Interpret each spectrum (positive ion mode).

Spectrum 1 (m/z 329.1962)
149.1326 100 "C11H17+"; 107.0858 16 "C8H11+"; 150.1357 13; 93.0706 9 "C7H9+"; 79.0552 6; 121.1014 5 "C9H13+"; 329.1967 4 "C17H29O6+ precursor"; 189.1668 4; 81.0700 3; 95.0856 3
ID: Likely formula C17H28O6 ([M+H]+, ion C17H29O6+). Likely class: Carboxylic acids and derivatives. Estimated probability 0.90. RT 326 s.

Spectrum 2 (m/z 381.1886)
381.1892 100 "C18H30NaO7+ precursor"; 321.1663 16 "C16H26NaO5+ loss of C2H4O2"; 261.1461 5 "C14H22NaO3+"; 161.1338 4; 121.1017 4 "C9H13+"; 322.1661 3; 379.1711 3; 379.2982 2; 323.1471 2; 123.0802 2 "C8H11O+"; 135.1166 1 "C10H15+"; 201.1262 1 "C14H17O+"; 177.1276 1 "C12H17O+"; 263.1252 1 "C13H20NaO4+"
ID: Likely formula C18H30O7 ([M+Na]+, ion C18H30NaO7+). Estimated probability 0.93. RT 295 s.
Structure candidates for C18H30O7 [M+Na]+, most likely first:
2-[6-(2,4-diacetyloxybutyl)-3-methyloxan-2-yl]ethyl acetate, CC(=O)OCCC(CC1CCC(C)C(CCOC(C)=O)O1)OC(C)=O, p=0.18
something else, p=0.82

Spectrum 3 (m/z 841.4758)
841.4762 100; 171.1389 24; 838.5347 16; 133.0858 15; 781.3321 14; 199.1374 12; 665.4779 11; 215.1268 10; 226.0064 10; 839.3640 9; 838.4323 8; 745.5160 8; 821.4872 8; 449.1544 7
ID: No annotation. RT 319 s.

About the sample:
Organism or sample type: Homo sapiens
Acquired on: maXis impact HD
Preparation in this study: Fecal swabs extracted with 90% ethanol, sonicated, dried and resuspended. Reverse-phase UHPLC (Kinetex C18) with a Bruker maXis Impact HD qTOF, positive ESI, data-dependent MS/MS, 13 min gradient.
Material: stool (fecal swab)
Extract: 90% ethanol-water
Method: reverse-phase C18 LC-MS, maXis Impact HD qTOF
Data set: American Gut Phase 1 - Metabolomics
Tags: human, stool, fecal, metabolome
